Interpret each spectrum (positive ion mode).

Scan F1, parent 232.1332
232.1336=999 [C14H18NO2+ (precursor)];
86.0971=620 [C5H12N+];
72.0815=516 [C4H10N+];
87.1002=255;
73.0846=142;
81.0344=51 [C5H5O+];
84.0813=44 [C5H10N+];
186.0220=40;
225.1505=37;
214.0864=33;
227.1292=32;
55.0550=28 [C4H7+]
What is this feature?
The ion is C14H18NO2+. Retention time: 0.9 min.

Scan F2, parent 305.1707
100.0761=999 [C5H10NO+];
146.0812=766 [C6H12NO3+];
259.1654=289 [C12H23N2O4+];
116.0706=138;
86.0971=107;
132.1019=91;
190.0868=88;
84.0814=84 [C5H10N+];
287.1611=71 [C13H23N2O5+];
82.0658=67 [C5H8N+];
241.1553=65 [C12H21N2O3+];
156.0657=55 [C7H10NO3+];
130.0867=54;
215.1392=53 [C10H19N2O3+];
128.0708=52 [C6H10NO2+];
158.1170=44;
72.0814=38;
287.1057=36
What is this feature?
Level 3: related to the [M+H]+ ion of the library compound, CC(NC(C(=O)O)C(C)O)C(=O)O, with +C6H11NO (+113.0841 Da). 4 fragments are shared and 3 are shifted. That gives C13H24N2O6 ([M+H]+). Treat the relationship as a lead only. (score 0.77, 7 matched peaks). Retention time: 0.9 min.

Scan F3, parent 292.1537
292.1539=999 [C16H22NO4+ (precursor)];
274.1437=151 [C16H20NO3+];
183.0801=82 [C13H11O+];
179.0703=73 [C10H11O3+];
215.1064=57 [C14H15O2+];
84.0811=40 [C5H10N+];
110.0716=38;
81.0339=37 [C5H5O+];
176.0707=28 [C10H10NO2+];
86.0969=27 [C5H12N+];
72.0450=27 [C3H6NO+];
246.1490=26 [C15H20NO2+];
137.0596=25 [C8H9O2+];
96.0814=25 [C6H10N+];
163.8675=24;
242.1171=22 [C15H16NO2+];
274.1155=22;
93.0702=22 [C7H9+]
Which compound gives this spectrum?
Likely formula C16H21NO4 ([M+H]+, ion C16H22NO4+). Retention time: 0.9 min.

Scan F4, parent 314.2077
314.2077=999 [C15H28N3O4+ (precursor)];
110.0718=423 [C5H8N3+];
268.2019=281 [C14H26N3O2+];
156.0767=164 [C6H10N3O2+];
86.0970=103 [C5H12N+];
95.0609=93 [C5H7N2+];
309.2656=87;
209.0265=85;
84.0812=76 [C5H10N+];
112.0875=63 [C5H10N3+];
116.0707=55 [C5H10NO2+];
70.0657=46 [C4H8N+];
98.0460=45
Which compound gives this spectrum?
The ion is C15H28N3O4+. Retention time: 0.9 min.

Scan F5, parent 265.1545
265.1549=999 [C14H21N2O3+ (precursor)];
219.1498=189 [C13H19N2O+];
166.0865=148 [C9H12NO2+];
121.0888=75 [C8H11N+•];
84.0814=52 [C5H10N+];
86.0969=48 [C5H12N+];
247.1081=39;
122.0714=32;
178.0868=31 [C10H12NO2+];
176.0714=28 [C10H10NO2+];
70.0659=28 [C4H8N+];
148.0753=26 [C9H10NO+];
120.0816=24 [C8H10N+];
187.8431=23;
77.0915=22;
226.9351=21;
112.0589=20;
52.9677=18
Annotation?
The ion is C14H21N2O3+. Retention time: 0.9 min.

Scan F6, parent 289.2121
289.2120=999 [C14H29N2O4+ (precursor)];
84.0813=380 [C5H10N+];
130.0863=310 [C6H12NO2+];
187.1428=213;
205.1552=170 [C9H21N2O3+];
271.2019=156 [C14H27N2O3+];
142.1228=145 [C8H16NO+];
124.1128=123 [C8H14N+];
215.0705=90;
271.1068=72;
229.0494=68;
111.0444=61 [C6H7O2+];
253.1926=59;
72.0814=54 [C4H10N+];
85.0655=53 [C5H9O+];
116.0912=48;
247.8963=45;
134.1128=44
Best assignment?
Likely formula C14H28N2O4 ([M+H]+, ion C14H29N2O4+). Retention time: 1.0 min.

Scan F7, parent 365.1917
245.1496=999 [C11H21N2O4+];
86.0606=885 [C4H8NO+];
86.0969=530 [C5H12N+];
203.1390=466 [C9H19N2O3+];
281.1493=433 [C14H21N2O4+];
128.1070=403 [C7H14NO+];
132.1022=336 [C6H14NO2+];
157.1339=290 [C8H17N2O+];
199.1445=207 [C10H19N2O2+];
58.0659=173 [C3H8N+];
70.0660=163 [C4H8N+];
84.0814=158 [C5H10N+];
235.1442=125 [C13H19N2O2+];
85.0292=115 [C4H5O2+];
181.1338=105 [C10H17N2O+];
118.0869=99 [C5H12NO2+];
122.0604=92 [C7H8NO+];
72.0815=90 [C4H10N+]
Identity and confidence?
Likely formula C15H28N2O8 ([M+H]+, ion C15H29N2O8+). Likely class: Carboxylic acids and derivatives. Retention time: 1.0 min.

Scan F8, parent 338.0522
189.0263=999 [C5H9N4S2+ from *SCc1csc(N=C(N)N)n1];
71.0611=187 [C3H7N2+];
259.0792=185 [C8H15N6S2+ from *N=C(N)CCSCc1csc(N=C(N)N)n1];
155.0385=153 [C5H7N4S+ from *Cc1csc(N=C(N)N)n1]
Which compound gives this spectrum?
C8H15N7O2S3, seen as [M+H]+; assigned to famotidine, NC(N)=Nc1nc(CSCCC(N)=NS(N)(=O)=O)cs1. Likely class: Azoles. Retention time: 1.1 min.
Chance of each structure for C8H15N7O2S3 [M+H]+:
famotidine, NC(N)=Nc1nc(CSCCC(N)=NS(N)(=O)=O)cs1, p=95%
other, p=5%

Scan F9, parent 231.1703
72.0815=999 [C4H10N+];
86.0969=180 [C5H12N+];
231.1708=81 [C11H23N2O3+ (precursor)];
55.0550=68 [C4H7+];
132.1020=58 [C6H14NO2+];
185.1649=24;
121.0656=20
Annotation?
Likely formula C11H22N2O3 ([M+H]+, ion C11H23N2O3+). Likely class: Carboxylic acids and derivatives. Retention time: 1.1 min.
Chance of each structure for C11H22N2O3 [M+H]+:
Valylleucine, CC(C)CC(NC(=O)C(N)C(C)C)C(=O)O, p=8%
ValylIsoleucine, CCC(C)C(NC(=O)C(N)C(C)C)C(=O)O, p=5%
other, p=87%

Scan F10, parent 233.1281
102.0553=999 [C4H8NO2+];
188.0706=759 [C11H10NO2+];
233.1289=436 [C13H17N2O2+ (precursor)];
74.0606=319 [C3H8NO+];
146.0600=267 [C9H8NO+];
86.0970=177 [C5H12N+];
187.1446=62;
132.1023=61;
144.0800=49 [C10H10N+];
166.8811=41;
72.0813=40 [C4H10N+];
56.0503=36;
198.1714=32;
147.1153=29
Which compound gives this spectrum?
The ion is C13H17N2O2+. Likely class: Indoles and derivatives. Retention time: 1.2 min.

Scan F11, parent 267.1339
267.1344=999 [C13H19N2O4+ (precursor)];
96.0449=815 [C5H6NO+];
88.0400=110 [C3H6NO2+];
90.0556=80 [C3H8NO2+];
76.0400=69 [C2H6NO2+];
69.0706=59 [C5H9+];
221.1289=48 [C12H17N2O2+];
120.0815=44 [C8H10N+];
70.0659=35 [C4H8N+];
97.0656=31;
110.0720=29;
221.0931=29;
212.2543=25;
74.0608=24;
249.1288=24;
55.0551=24;
66.9260=22;
50.9020=18
Which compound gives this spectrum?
Likely formula C13H18N2O4 ([M+H]+, ion C13H19N2O4+). Likely class: Carboxylic acids and derivatives. Retention time: 1.2 min.

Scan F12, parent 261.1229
261.1230=999 [C14H17N2O3+ (precursor)];
70.0658=596 [C4H8N+];
136.0757=551 [C8H10NO+];
107.0494=313 [C7H7O+];
155.0818=124 [C7H11N2O2+];
233.1280=114 [C13H17N2O2+];
86.0970=107;
191.0219=67;
84.0815=59;
257.7852=56;
71.8803=41;
57.0706=37
Best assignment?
C14H16N2O3, [M+H]+: cyclo(tyrosyl-prolyl) or an isomer (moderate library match). N1=C(O)C2CCCN2C(=O)C1Cc1ccc(O)cc1. Belongs to Organic acids and derivatives > Carboxylic acids and derivatives. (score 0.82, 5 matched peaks). Retention time: 1.2 min.

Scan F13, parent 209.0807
149.0598=999 [C9H9O2+];
131.0492=383 [C9H7O+];
163.0750=226 [C10H11O2+];
123.0441=204 [C7H7O2+];
191.0696=155 [C11H11O3+];
163.0873=154;
147.0443=126 [C9H7O2+];
96.0451=92;
209.0782=86;
70.0661=75;
145.0647=75 [C10H9O+];
149.0970=69;
165.1030=66;
181.0845=65;
167.0702=61 [C9H11O3+];
191.1068=58;
103.0543=57 [C8H7+];
203.9396=56
What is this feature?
The ion is C11H13O4+. Retention time: 1.2 min.
Chance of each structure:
5-(3,4-Dihydroxybenzyl)-4,5-dihydrofuran-2(3H)-one, O=C1CCC(Cc2ccc(O)c(O)c2)O1 as [M+H]+, p=30%
4-Hydroxy-(3',4'-dihydroxyphenyl)-valeric acid, O=C(O)CCC(O)Cc1ccc(O)c(O)c1 as [M+H-H2O]+, p=11%
other, p=59%

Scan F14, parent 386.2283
386.2294=999 [C18H32N3O6+ (precursor)];
110.0717=252 [C5H8N3+];
340.2241=181 [C17H30N3O4+];
156.0766=116 [C6H10N3O2+];
95.0609=46 [C5H7N2+];
110.0780=42;
83.0607=34 [C4H7N2+]
Which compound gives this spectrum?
Best ion formula, uncertain: C18H32N3O6+. Likely class: Carboxylic acids and derivatives. Retention time: 1.4 min.

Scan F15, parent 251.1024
251.1033=999 [C12H15N2O4+ (precursor)];
233.0926=669 [C12H13N2O3+];
207.0766=423 [C10H11N2O3+];
86.0971=147;
84.0815=110 [C5H10N+];
205.0979=87 [C11H13N2O2+];
163.0867=76 [C9H11N2O+];
221.0917=73 [C11H13N2O3+];
205.1337=65;
129.1030=62;
133.0758=59 [C8H9N2+];
107.9669=55;
203.0812=54 [C11H11N2O2+];
175.0869=49 [C10H11N2O+];
105.8997=46;
73.0061=41
Which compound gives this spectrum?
The ion is C12H15N2O4+. Retention time: 1.4 min.

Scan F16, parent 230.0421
230.0424=999 [C10H9NNaO4+ (precursor)];
121.0650=101 [C8H9O+];
116.0709=41;
110.0604=40 [C6H8NO+];
86.0969=31;
70.0657=16;
212.0912=13;
88.0758=8;
80.1024=7;
106.8516=7;
97.1328=7;
50.0526=6
Identity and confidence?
Likely formula C10H9NO4 ([M+Na]+, ion C10H9NNaO4+). This ion alone may not settle the call. Retention time: 1.5 min.

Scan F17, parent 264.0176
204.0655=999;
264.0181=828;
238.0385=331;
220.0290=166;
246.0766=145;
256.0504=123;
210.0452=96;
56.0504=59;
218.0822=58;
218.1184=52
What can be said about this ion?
No annotation. Retention time: 1.5 min.

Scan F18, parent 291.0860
139.0390=999 [C7H7O3+];
123.0442=553 [C7H7O2+];
147.0441=216 [C9H7O2+];
165.0546=170 [C9H9O3+];
207.0654=100 [C11H11O4+];
161.0600=52 [C10H9O2+];
291.0856=48 [C15H15O6+ (precursor)];
179.0703=32 [C10H11O3+];
151.0392=30 [C8H7O3+];
249.0769=24 [C13H13O5+];
163.0392=23 [C9H7O3+];
119.0496=23 [C8H7O+]
Identity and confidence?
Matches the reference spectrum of epicatechin. Formula C15H14O6, ion [M+H]+, structure Oc1cc(O)c2c(c1)OC(c1ccc(O)c(O)c1)C(O)C2. Could also be 3`,4,4`,5,7-Pentahydroxyflavan (Oc1cc(O)c2c(c1)OC(c1ccc(O)c(O)c1)CC2O). Belongs to Flavonoids. Retention time: 1.5 min.

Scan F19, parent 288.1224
272.0920=999 [C15H14NO4+];
230.0812=364 [C13H12NO3+];
108.0448=275 [C6H6NO+];
123.0445=243 [C7H7O2+];
112.1127=190;
272.1210=131;
130.0867=123 [C6H12NO2+];
165.0540=122 [C9H9O3+];
139.0393=121 [C7H7O3+];
126.0554=119 [C6H8NO2+];
109.0528=97;
84.0813=91 [C5H10N+]
Annotation?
Best ion formula, uncertain: C16H18NO4+. Retention time: 1.5 min.

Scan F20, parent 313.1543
313.1548=999 [C18H21N2O3+ (precursor)];
166.0861=356 [C9H12NO2+];
267.1497=158 [C17H19N2O+];
121.0890=112 [C8H11N+•];
229.1289=66;
120.0809=59 [C8H10N+];
84.0813=58 [C5H10N+];
251.0707=55;
148.0756=45 [C9H10NO+];
254.1040=41;
70.0657=32 [C4H8N+];
222.0980=30;
67.0727=26;
61.8873=25;
118.8667=25
What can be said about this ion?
Likely formula C18H20N2O3 ([M+H]+, ion C18H21N2O3+). Likely class: Carboxylic acids and derivatives. Retention time: 1.5 min.
Chance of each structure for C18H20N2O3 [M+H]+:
Phe-Phe, NC(Cc1ccccc1)C(=O)NC(Cc1ccccc1)C(=O)O, p=14%
other, p=86%

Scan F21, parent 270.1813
110.0968=999 [C7H12N+];
84.0814=769 [C5H10N+];
270.1809=600 [C13H24N3O3+ (precursor)];
127.1231=535 [C7H15N2+];
253.1548=426 [C13H21N2O3+];
173.1286=378 [C8H17N2O2+];
70.0659=315 [C4H8N+];
58.0660=287 [C3H8N+];
252.1706=180 [C13H22N3O2+];
155.1181=133 [C8H15N2O+];
116.0708=116 [C5H10NO2+];
156.1016=84 [C8H14NO2+];
209.1286=77 [C11H17N2O2+];
130.0864=74 [C6H12NO2+];
227.1393=58 [C11H19N2O3+];
82.0656=37;
112.1123=28;
225.1225=28
Which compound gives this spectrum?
Likely formula C13H23N3O3 ([M+H]+, ion C13H24N3O3+). Likely class: Carboxylic acids and derivatives. Retention time: 1.9 min.

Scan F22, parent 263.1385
84.0813=999 [C5H10N+];
157.0761=443 [C10H9N2+];
116.0710=367 [C5H10NO2+];
120.0811=303 [C8H10N+];
175.0869=288 [C10H11N2O+];
263.1395=183 [C14H19N2O3+ (precursor)];
221.0927=106 [C11H13N2O3+];
203.0833=87;
158.0602=78 [C10H8NO+];
70.0657=67 [C4H8N+];
130.0652=57 [C9H8N+];
246.1489=48;
245.0930=43;
104.0536=33;
217.0989=27;
245.1294=26
Annotation?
Best ion formula, uncertain: C14H19N2O3+. Retention time: 1.9 min.

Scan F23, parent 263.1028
84.0814=999 [C5H10N+];
157.0761=557 [C10H9N2+];
116.0708=409 [C5H10NO2+];
175.0867=369 [C10H11N2O+];
120.0810=335 [C8H10N+];
203.0820=129 [C11H11N2O2+];
158.0601=110 [C10H8NO+];
221.0923=105 [C11H13N2O3+];
70.0657=89 [C4H8N+];
130.0652=75 [C9H8N+];
245.0923=60 [C13H13N2O3+];
246.1491=59;
56.0502=31;
189.0921=30;
86.0972=30;
217.1338=30;
245.1284=30;
91.9214=28
Best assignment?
Likely formula C13H14N2O4 ([M+H]+, ion C13H15N2O4+). Retention time: 1.9 min.

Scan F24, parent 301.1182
255.0652=999 [C15H11O4+];
301.1185=827 [C16H17N2O4+ (precursor)];
242.0575=297 [C14H10O4+•];
255.1103=220;
96.0448=118 [C5H6NO+];
84.0813=92 [C5H10N+];
86.0971=84;
147.0441=83 [C9H7O2+];
283.0601=63;
132.0808=58 [C9H10N+];
255.1730=49;
70.0658=49 [C4H8N+];
255.1364=49;
81.0340=36;
118.0653=35;
191.0331=34;
283.1685=31;
72.0813=29
Which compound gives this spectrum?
Best ion formula, uncertain: C16H17N2O4+. Retention time: 2.0 min.

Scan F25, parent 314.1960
314.1970=999 [C16H28NO5+ (precursor)];
296.1853=148 [C16H26NO4+];
268.1912=91 [C15H26NO3+];
84.0814=85 [C5H10N+];
86.0971=85 [C5H12N+];
70.0658=72 [C4H8N+];
250.1801=56 [C15H24NO2+];
72.0817=40 [C4H10N+];
236.1649=40 [C14H22NO2+];
278.1752=36 [C16H24NO3+];
268.0975=30;
269.0474=29;
116.0714=29 [C5H10NO2+];
84.0447=27 [C4H6NO+];
85.0293=26 [C4H5O2+];
91.9190=24
What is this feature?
The ion is C16H28NO5+. Retention time: 2.0 min.

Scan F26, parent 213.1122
167.0703=999 [C9H11O3+];
107.0496=390 [C7H7O+];
163.0755=326 [C10H11O2+];
86.0970=199;
195.1014=162 [C11H15O3+];
72.0815=133;
70.0660=105;
135.0809=98 [C9H11O+];
105.0704=53 [C8H9+];
79.0550=39;
195.0660=39;
171.0773=37;
153.0553=35;
125.0603=34;
116.0715=34;
213.1137=31 [C11H17O4+ (precursor)];
70.0908=22
Identity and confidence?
Level 4: C11H16O4 | [M+H]+. Retention time: 2.1 min.

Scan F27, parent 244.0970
244.0970=999 [C14H14NO3+ (precursor)];
96.0449=461 [C5H6NO+];
131.0493=377 [C9H7O+];
103.0546=307 [C8H7+];
107.0496=188 [C7H7O+];
84.0814=99;
229.1106=71;
149.0598=64 [C9H9O2+];
79.0549=44 [C6H7+];
70.0658=33 [C4H8N+];
86.0969=27;
214.0860=20 [C13H12NO2+];
121.0649=14;
129.1025=13;
130.0858=13;
80.9047=11;
72.0817=10
Which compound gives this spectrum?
The ion is C14H14NO3+. Likely class: Phenylpropanoic acids. Retention time: 2.1 min.
Chance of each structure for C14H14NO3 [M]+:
2-(3-hydroxypyridin-1-ium-1-yl)-3-phenylpropanoate, O=C(O)C(Cc1ccccc1)[n+]1cccc(O)c1, p=30%
other, p=70%

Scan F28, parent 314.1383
84.0814=999 [C5H10N+];
102.0918=982 [C5H12NO+];
86.0969=564 [C5H12N+];
70.0658=378 [C4H8N+];
72.0813=366 [C4H10N+];
298.1071=297 [C17H16NO4+];
116.0711=198 [C5H10NO2+];
129.1024=177;
123.1169=166 [C9H15+];
120.0810=160 [C8H10N+];
81.0341=113 [C5H5O+];
156.1023=109 [C8H14NO2+];
256.0964=104 [C15H14NO3+]
Best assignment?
Best ion formula, uncertain: C18H20NO4+. Retention time: 2.1 min.

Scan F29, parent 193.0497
193.0489=999 [C10H9O4+ (precursor)];
119.0494=367 [C8H7O+];
147.0443=236 [C9H7O2+];
91.0548=184 [C7H7+];
134.0960=66;
137.0594=57 [C8H9O2+];
81.0702=42;
123.0440=42 [C7H7O2+];
133.0642=37;
95.0491=35 [C6H7O+];
147.0796=34;
133.1012=32;
118.0416=32;
175.0387=30 [C10H7O3+];
103.0541=28 [C8H7+];
111.0442=27 [C6H7O2+];
175.0744=25;
165.0544=25 [C9H9O3+]
What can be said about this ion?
Likely formula C10H8O4 ([M+H]+, ion C10H9O4+). Retention time: 2.1 min.
Chance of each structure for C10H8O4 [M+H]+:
4-Methylesculetin, Cc1cc(=O)oc2cc(O)c(O)cc12, p=7%
4-Methyldaphnetin, Cc1cc(=O)oc2c(O)c(O)ccc12, p=5%
other, p=88%

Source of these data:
Sample origin: Homo sapiens
Mass spectrometer: Q Exactive
Method: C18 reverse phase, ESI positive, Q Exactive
Material: feces
Time: visit T1
Extract: methanol-water (1:1)
Treatment: anti-inflammatory diet
Clinical group: rheumatoid arthritis
Data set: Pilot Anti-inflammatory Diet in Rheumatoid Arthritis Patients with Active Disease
